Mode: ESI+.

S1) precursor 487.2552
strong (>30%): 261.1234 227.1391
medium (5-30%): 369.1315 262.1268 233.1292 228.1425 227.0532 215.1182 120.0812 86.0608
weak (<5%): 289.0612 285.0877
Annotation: Ion C25H35N4O6+, likely [M+H]+ of C25H34N4O6; structure open. Likely class: Carboxylic acids and derivatives. Estimated probability 0.91. Retention time: 158 s.
Possible structures for C25H34N4O6 [M+H]+ (probability): Cereusitin A, CC(C)CC1NC(=O)C2CC(O)CN2C(=O)C(Cc2ccccc2)NC(=O)C2CC(O)CN2C1=O: 49% | not listed: 51%
Annotated peaks: 285.0877 = C15H13N2O4+ | 261.1234 = C14H17N2O3+ | 233.1292 = C13H17N2O2+ | 227.1391 = C11H19N2O3+ | 215.1182 = C13H15N2O+ | 120.0812 = C8H10N+ | 86.0608 = C4H8NO+

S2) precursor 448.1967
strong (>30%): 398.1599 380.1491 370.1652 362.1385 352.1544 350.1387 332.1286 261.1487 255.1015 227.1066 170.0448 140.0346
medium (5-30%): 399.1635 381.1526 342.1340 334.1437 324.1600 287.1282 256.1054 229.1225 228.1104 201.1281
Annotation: Ion C23H30NO8+, likely [M+H]+ of C23H29NO8; structure open. Estimated probability 0.98. Retention time: 159 s.
Annotated peaks: 398.1599 = C22H24NO6+ (CH6O2 lost) | 380.1491 = C22H22NO5+ (CH8O3 lost) | 370.1652 = C21H24NO5+ (C2H6O3 lost) | 362.1385 = C22H20NO4+ (CH10O4 lost) | 352.1544 = C21H22NO4+ (C2H8O4 lost) | 350.1387 = C21H20NO4+ (C2H10O4 lost) | 342.1340 = C19H20NO5+ | 334.1437 = C21H20NO3+ | 332.1286 = C21H18NO3+ | 324.1600 = C20H22NO3+ | 287.1282 = C17H19O4+ | 261.1487 = C16H21O3+ | 255.1015 = C16H15O3+ | 229.1225 = C15H17O2+ | 227.1066 = C15H15O2+ | 201.1281 = C14H17O+ | 170.0448 = C7H8NO4+ | 140.0346 = C6H6NO3+

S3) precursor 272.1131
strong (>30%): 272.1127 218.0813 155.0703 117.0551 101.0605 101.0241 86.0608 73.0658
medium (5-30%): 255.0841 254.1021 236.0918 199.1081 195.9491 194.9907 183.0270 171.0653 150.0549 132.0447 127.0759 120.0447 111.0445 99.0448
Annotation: The ion is C12H18NO6+. Estimated probability 1.00. Retention time: 160 s.
Annotated peaks: 272.1127 = precursor | 254.1021 = C12H16NO5+ (H2O lost) | 236.0918 = C12H14NO4+ (2 H2O lost) | 218.0813 = C12H12NO3+ (3 H2O lost) | 171.0653 = C8H11O4+ | 155.0703 = C8H11O3+ | 150.0549 = C8H8NO2+ | 132.0447 = C8H6NO+ | 127.0759 = C7H11O2+ | 120.0447 = C7H6NO+ | 117.0551 = C5H9O3+ | 111.0445 = C6H7O2+ | 101.0605 = C5H9O2+ | 101.0241 = C4H5O3+ | 99.0448 = C5H7O2+ | 86.0608 = C4H8NO+ | 73.0658 = C4H9O+

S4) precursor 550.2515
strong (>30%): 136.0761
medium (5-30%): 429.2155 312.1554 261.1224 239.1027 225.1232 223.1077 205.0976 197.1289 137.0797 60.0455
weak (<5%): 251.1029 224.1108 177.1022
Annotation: Ion C25H36N5O9+, likely [M+H]+ of C25H35N5O9; structure open. Likely class: Polypeptides. Estimated probability 0.96. Retention time: 161 s.
Possible structures for C25H35N5O9 [M+H]+ (probability): CC(C)CC(NC(=O)C1CCC(=O)N1)C(=O)NC(CO)C(=O)NC(Cc1ccc(O)cc1)C(=O)NCC(=O)O (in silico): 12% | CCC(C)C(NC(=O)C1CCC(=O)N1)C(=O)NC(CO)C(=O)NC(Cc1ccc(O)cc1)C(=O)NCC(=O)O (in silico): 4% | not listed: 84%
Annotated peaks: 312.1554 = C14H22N3O5+ | 251.1029 = C12H15N2O4+ | 239.1027 = C11H15N2O4+ | 225.1232 = C11H17N2O3+ | 223.1077 = C11H15N2O3+ | 205.0976 = C11H13N2O2+ | 197.1289 = C10H17N2O2+ | 177.1022 = C10H13N2O+ | 136.0761 = C8H10NO+ | 60.0455 = C2H6NO+

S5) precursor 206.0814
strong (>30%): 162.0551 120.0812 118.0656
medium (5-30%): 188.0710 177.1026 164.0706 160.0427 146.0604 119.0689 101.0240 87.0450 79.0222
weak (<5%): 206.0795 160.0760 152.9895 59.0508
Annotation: Ion C11H12NO3+, likely [M+H]+ of C11H11NO3; structure open. Estimated probability 0.92. Retention time: 164 s.
Annotated peaks: 206.0795 = precursor | 188.0710 = C11H10NO2+ (H2O lost) | 164.0706 = C9H10NO2+ (C2H2O lost) | 162.0551 = C9H8NO2+ (C2H4O lost) | 160.0760 = C10H10NO+ (CH2O2 lost) | 146.0604 = C9H8NO+ (C2H4O2 lost) | 120.0812 = C8H10N+ (C3H2O3 lost) | 118.0656 = C8H8N+ (C3H4O3 lost) | 101.0240 = C4H5O3+ | 87.0450 = C4H7O2+

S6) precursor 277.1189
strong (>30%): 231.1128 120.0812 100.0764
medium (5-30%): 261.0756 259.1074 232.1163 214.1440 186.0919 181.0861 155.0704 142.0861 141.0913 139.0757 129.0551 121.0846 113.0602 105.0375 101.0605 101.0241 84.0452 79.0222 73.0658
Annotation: Ion C14H17N2O4+, likely [M+H]+ of C14H16N2O4; structure open. Estimated probability 0.93. Retention time: 165 s.
Possible structures for C14H16N2O4 [M+H]+ (probability): 3-(5-benzyl-3,6-dioxopiperazin-2-yl)propanoic acid, O=C(O)CCC1NC(=O)C(Cc2ccccc2)NC1=O: 19% | not listed: 81%
Annotated peaks: 259.1074 = C14H15N2O3+ (H2O lost) | 231.1128 = C13H15N2O2+ (CH2O2 lost) | 186.0919 = C12H12NO+ (C2H5NO3 lost) | 181.0861 = C10H13O3+ (C4H4N2O lost) | 155.0704 = C8H11O3+ | 142.0861 = C7H12NO2+ | 141.0913 = C8H13O2+ | 139.0757 = C8H11O2+ | 129.0551 = C6H9O3+ | 120.0812 = C8H10N+ | 113.0602 = C6H9O2+ | 101.0605 = C5H9O2+ | 101.0241 = C4H5O3+ | 100.0764 = C5H10NO+ | 84.0452 = C4H6NO+ | 73.0658 = C4H9O+

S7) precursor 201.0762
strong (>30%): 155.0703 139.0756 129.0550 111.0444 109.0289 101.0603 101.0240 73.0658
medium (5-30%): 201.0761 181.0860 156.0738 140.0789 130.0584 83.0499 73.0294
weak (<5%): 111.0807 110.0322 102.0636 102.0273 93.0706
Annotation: Tentative composition C9H13O5+. Estimated probability 0.82. Retention time: 168 s.
Annotated peaks: 201.0761 = precursor | 155.0703 = C8H11O3+ (CH2O2 lost) | 139.0756 = C8H11O2+ (CH2O3 lost) | 129.0550 = C6H9O3+ (C3H4O2 lost) | 111.0807 = C7H11O+ (C2H2O4 lost) | 111.0444 = C6H7O2+ (C3H6O3 lost) | 109.0289 = C6H5O2+ (C3H8O3 lost) | 101.0603 = C5H9O2+ | 101.0240 = C4H5O3+ | 93.0706 = C7H9+ | 83.0499 = C5H7O+ | 73.0658 = C4H9O+ | 73.0294 = C3H5O2+

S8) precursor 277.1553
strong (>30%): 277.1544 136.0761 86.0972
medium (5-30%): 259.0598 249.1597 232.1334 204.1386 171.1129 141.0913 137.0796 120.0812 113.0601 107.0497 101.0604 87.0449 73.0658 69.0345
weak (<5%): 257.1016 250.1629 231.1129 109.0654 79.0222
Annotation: [M+H]+ of C15H20N2O3. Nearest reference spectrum Cyclo(Tyr-Leu), c1cc(CC2NC(=O)C(CC(C)C)NC2=O)ccc1O; the fit is partial, so an isomer is as likely. Retention time: 175 s.
Annotated peaks: 277.1544 = precursor | 249.1597 = C14H21N2O2+ (CO lost) | 232.1334 = C14H18NO2+ (CH3NO lost) | 171.1129 = C8H15N2O2+ | 136.0761 = C8H10NO+ | 107.0497 = C7H7O+ | 86.0972 = C5H12N+

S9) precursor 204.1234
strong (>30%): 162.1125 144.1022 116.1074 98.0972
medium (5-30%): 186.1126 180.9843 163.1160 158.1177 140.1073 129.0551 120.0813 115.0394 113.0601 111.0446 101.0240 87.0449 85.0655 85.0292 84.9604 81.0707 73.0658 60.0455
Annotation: The ion is C9H18NO4+. Likely class: Carboxylic acids and derivatives. Estimated probability 1.00. Retention time: 181 s.
Annotated peaks: 186.1126 = C9H16NO3+ (H2O lost) | 162.1125 = C7H16NO3+ (C2H2O lost) | 158.1177 = C8H16NO2+ (CH2O2 lost) | 144.1022 = C7H14NO2+ (C2H4O2 lost) | 140.1073 = C8H14NO+ (CH2O2 + H2O lost) | 129.0551 = C6H9O3+ (C3H9NO lost) | 120.0813 = C8H10N+ (CH8O4 lost) | 116.1074 = C6H14NO+ (C3H4O3 lost) | 115.0394 = C5H7O3+ (C4H11NO lost) | 113.0601 = C6H9O2+ (C3H9NO2 lost) | 111.0446 = C6H7O2+ (C3H11NO2 lost) | 101.0240 = C4H5O3+ | 98.0972 = C6H12N+ | 87.0449 = C4H7O2+ | 85.0655 = C5H9O+ | 85.0292 = C4H5O2+ | 81.0707 = C6H9+ | 73.0658 = C4H9O+ | 60.0455 = C2H6NO+

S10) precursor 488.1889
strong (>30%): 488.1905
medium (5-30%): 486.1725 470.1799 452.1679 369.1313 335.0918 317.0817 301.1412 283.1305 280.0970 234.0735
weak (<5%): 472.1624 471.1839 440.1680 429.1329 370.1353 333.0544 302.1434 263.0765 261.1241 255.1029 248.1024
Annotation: Ion C23H31NNaO9+, likely [M+Na]+ of C23H31NO9; structure open. Estimated probability 0.96. Retention time: 185 s.
Annotated peaks: 488.1905 = precursor | 470.1799 = C23H29NNaO8+ (H2O lost) | 440.1680 = C22H27NNaO7+ (CH4O2 lost) | 369.1313 = C19H22NaO6+ | 335.0918 = C20H15O5+ | 317.0817 = C20H13O4+ | 301.1412 = C16H22NaO4+ | 283.1305 = C16H20NaO3+ | 263.0765 = C10H15O8+ | 255.1029 = C16H15O3+ | 248.1024 = C12H17NaO4+• | 234.0735 = C10H13NNaO4+

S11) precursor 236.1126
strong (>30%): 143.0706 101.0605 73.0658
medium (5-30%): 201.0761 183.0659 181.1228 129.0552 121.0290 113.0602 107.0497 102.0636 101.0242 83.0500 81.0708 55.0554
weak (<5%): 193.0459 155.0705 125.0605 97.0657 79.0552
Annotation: Ion C9H18NO6+, likely [M+NH4]+ of C9H14O6; structure open. Estimated probability 0.99. Retention time: 186 s.
Annotated peaks: 201.0761 = C9H13O5+ (H2O + NH3 lost) | 183.0659 = C9H11O4+ (2 H2O + NH3 lost) | 155.0705 = C8H11O3+ (CH7NO3 lost) | 143.0706 = C7H11O3+ (C2H7NO3 lost) | 129.0552 = C6H9O3+ | 125.0605 = C7H9O2+ | 121.0290 = C7H5O2+ | 113.0602 = C6H9O2+ | 107.0497 = C7H7O+ | 101.0605 = C5H9O2+ | 101.0242 = C4H5O3+ | 97.0657 = C6H9O+ | 83.0500 = C5H7O+ | 81.0708 = C6H9+ | 79.0552 = C6H7+ | 73.0658 = C4H9O+ | 55.0554 = C4H7+

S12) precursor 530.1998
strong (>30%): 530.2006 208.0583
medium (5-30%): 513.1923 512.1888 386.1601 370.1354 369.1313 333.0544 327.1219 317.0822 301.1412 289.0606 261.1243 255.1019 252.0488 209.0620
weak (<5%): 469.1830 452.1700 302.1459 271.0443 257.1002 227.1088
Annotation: Ion C25H33NNaO10+, likely [M+Na]+ of C25H33NO10; structure open. Estimated probability 0.98. Retention time: 187 s.
Annotated peaks: 530.2006 = precursor | 512.1888 = C25H31NNaO9+ (H2O lost) | 469.1830 = C24H30NaO8+ (CH3NO2 lost) | 369.1313 = C19H22NaO6+ | 327.1219 = C17H20NaO5+ | 301.1412 = C16H22NaO4+ | 271.0443 = C9H12NaO8+ | 257.1002 = C10H18NaO6+ | 255.1019 = C16H15O3+ | 252.0488 = C9H11NNaO6+ | 208.0583 = C8H11NNaO4+

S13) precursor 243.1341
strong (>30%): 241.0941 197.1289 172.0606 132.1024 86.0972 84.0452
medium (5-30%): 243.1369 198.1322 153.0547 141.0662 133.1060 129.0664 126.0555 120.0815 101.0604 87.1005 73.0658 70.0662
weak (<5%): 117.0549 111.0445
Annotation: Ion C11H19N2O4+, likely [M+H]+ of C11H18N2O4; structure open. Estimated probability 0.85. Retention time: 189 s.
Possible structures for C11H18N2O4 [M+H]+ (probability): Pyroglutamylleucine, CC(C)CC(NC(=O)C1CCC(=O)N1)C(=O)O: 13% | CC(C)CC1NC(=O)C(CCC(=O)O)NC1=O: 3% | not listed: 84%
Annotated peaks: 243.1369 = precursor | 197.1289 = C10H17N2O2+ (CH2O2 lost) | 172.0606 = C7H10NO4+ (C4H9N lost) | 153.0547 = C8H9O3+ (C3H10N2O lost) | 141.0662 = C6H9N2O2+ | 132.1024 = C6H14NO2+ | 129.0664 = C5H9N2O2+ | 126.0555 = C6H8NO2+ | 120.0815 = C8H10N+ | 117.0549 = C5H9O3+ | 111.0445 = C6H7O2+ | 101.0604 = C5H9O2+ | 86.0972 = C5H12N+ | 84.0452 = C4H6NO+ | 73.0658 = C4H9O+ | 70.0662 = C4H8N+

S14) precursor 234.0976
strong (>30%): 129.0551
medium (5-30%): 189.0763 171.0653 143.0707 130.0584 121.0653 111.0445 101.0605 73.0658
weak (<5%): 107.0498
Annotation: Ion C9H16NO6+, likely [M+NH4]+ of C9H12O6; structure open. Estimated probability 0.90. Retention time: 190 s.
Annotated peaks: 189.0763 = C8H13O5+ (CH3NO lost) | 171.0653 = C8H11O4+ (CH5NO2 lost) | 143.0707 = C7H11O3+ (C2H5NO3 lost) | 129.0551 = C6H9O3+ | 121.0653 = C8H9O+ | 111.0445 = C6H7O2+ | 107.0498 = C7H7O+ | 101.0605 = C5H9O2+ | 73.0658 = C4H9O+

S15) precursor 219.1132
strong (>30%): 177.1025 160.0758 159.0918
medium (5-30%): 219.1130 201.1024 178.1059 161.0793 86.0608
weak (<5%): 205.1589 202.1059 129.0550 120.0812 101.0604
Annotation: The ion is C12H15N2O2+. Estimated probability 1.00. Retention time: 190 s.
Annotated peaks: 201.1024 = C12H13N2O+ (H2O lost) | 177.1025 = C10H13N2O+ (C2H2O lost) | 160.0758 = C10H10NO+ (C2H5NO lost) | 159.0918 = C10H11N2+ (C2H4O2 lost) | 120.0812 = C8H10N+ (C4H5NO2 lost) | 101.0604 = C5H9O2+ | 86.0608 = C4H8NO+

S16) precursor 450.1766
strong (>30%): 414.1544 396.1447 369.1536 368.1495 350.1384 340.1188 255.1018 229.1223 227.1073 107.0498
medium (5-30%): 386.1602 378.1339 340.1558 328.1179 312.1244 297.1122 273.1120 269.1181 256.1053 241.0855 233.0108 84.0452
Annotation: Tentative composition C22H28NO9+. Estimated probability 0.79. Retention time: 192 s.
Annotated peaks: 414.1544 = C22H24NO7+ (2 H2O lost) | 396.1447 = C22H22NO6+ (3 H2O lost) | 386.1602 = C21H24NO6+ (CH2O2 + H2O lost) | 378.1339 = C22H20NO5+ (H8O4 lost) | 368.1495 = C21H22NO5+ (CH6O4 lost) | 350.1384 = C21H20NO4+ | 340.1558 = C20H22NO4+ | 340.1188 = C19H18NO5+ | 328.1179 = C18H18NO5+ | 312.1244 = C18H18NO4+ | 297.1122 = C18H17O4+ | 273.1120 = C16H17O4+ | 269.1181 = C17H17O3+ | 255.1018 = C16H15O3+ | 241.0855 = C15H13O3+ | 229.1223 = C15H17O2+ | 227.1073 = C15H15O2+ | 107.0498 = C7H7O+ | 84.0452 = C4H6NO+

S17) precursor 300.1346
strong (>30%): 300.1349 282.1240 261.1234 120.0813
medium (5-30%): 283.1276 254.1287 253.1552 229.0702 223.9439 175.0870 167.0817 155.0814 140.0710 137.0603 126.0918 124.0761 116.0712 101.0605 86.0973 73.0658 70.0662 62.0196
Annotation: Tentative composition C16H18N3O3+. Estimated probability 0.78. Retention time: 203 s.
Annotated peaks: 300.1349 = precursor | 282.1240 = C16H16N3O2+ (H2O lost) | 261.1234 = C14H17N2O3+ (C2HN lost) | 254.1287 = C15H16N3O+ (CH2O2 lost) | 175.0870 = C10H11N2O+ | 167.0817 = C8H11N2O2+ | 155.0814 = C7H11N2O2+ | 140.0710 = C7H10NO2+ | 137.0603 = C8H9O2+ | 126.0918 = C7H12NO+ | 124.0761 = C7H10NO+ | 120.0813 = C8H10N+ | 116.0712 = C5H10NO2+ | 101.0605 = C5H9O2+ | 86.0973 = C5H12N+ | 73.0658 = C4H9O+ | 70.0662 = C4H8N+

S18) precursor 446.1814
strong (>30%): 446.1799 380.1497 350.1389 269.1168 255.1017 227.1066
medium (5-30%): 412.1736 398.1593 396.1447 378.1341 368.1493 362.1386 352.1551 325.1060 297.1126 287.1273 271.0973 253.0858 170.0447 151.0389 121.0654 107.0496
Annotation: Tentative composition C23H28NO8+. Estimated probability 0.65. Retention time: 205 s.
Annotated peaks: 446.1799 = precursor | 398.1593 = C22H24NO6+ (CH4O2 lost) | 396.1447 = C22H22NO6+ (CH6O2 lost) | 380.1497 = C22H22NO5+ (CH6O3 lost) | 378.1341 = C22H20NO5+ (CH8O3 lost) | 368.1493 = C21H22NO5+ (C2H6O3 lost) | 362.1386 = C22H20NO4+ (CH8O4 lost) | 352.1551 = C21H22NO4+ (C2H6O4 lost) | 350.1389 = C21H20NO4+ (C2H8O4 lost) | 297.1126 = C18H17O4+ | 287.1273 = C17H19O4+ | 271.0973 = C16H15O4+ | 269.1168 = C17H17O3+ | 255.1017 = C16H15O3+ | 253.0858 = C16H13O3+ | 227.1066 = C15H15O2+ | 170.0447 = C7H8NO4+ | 151.0389 = C8H7O3+ | 121.0654 = C8H9O+ | 107.0496 = C7H7O+

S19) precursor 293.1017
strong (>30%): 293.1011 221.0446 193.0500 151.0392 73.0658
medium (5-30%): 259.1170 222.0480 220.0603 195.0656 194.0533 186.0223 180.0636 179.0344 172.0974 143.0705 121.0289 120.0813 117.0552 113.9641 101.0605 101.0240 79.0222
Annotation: C15H17O6+ fits the precursor and fragments; [M+H]+ of C15H16O6. Structure not assigned. Retention time: 209 s.
Annotated peaks: 293.1011 = precursor | 221.0446 = C11H9O5+ (C4H8O lost) | 195.0656 = C10H11O4+ (C5H6O2 lost) | 193.0500 = C10H9O4+ | 179.0344 = C9H7O4+ | 151.0392 = C8H7O3+ | 143.0705 = C7H11O3+ | 121.0289 = C7H5O2+ | 117.0552 = C5H9O3+ | 101.0605 = C5H9O2+ | 101.0240 = C4H5O3+ | 73.0658 = C4H9O+

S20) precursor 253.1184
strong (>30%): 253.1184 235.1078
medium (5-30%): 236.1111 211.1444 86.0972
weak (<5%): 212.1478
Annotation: Best formula C12H16N2O4 as [M+H]+; not identified further. Retention time: 209 s.
Annotated peaks: 253.1184 = precursor | 235.1078 = C12H15N2O3+ (H2O lost) | 86.0972 = C5H12N+

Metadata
Source: Fusarium fujikuroi
MS platform: Q Exactive
Sample metadata: medium: low-nitrogen ICI medium (6 mM NH4NO3); material: culture extract; treatment: unconditioned medium control
Study: Fusarium
Repository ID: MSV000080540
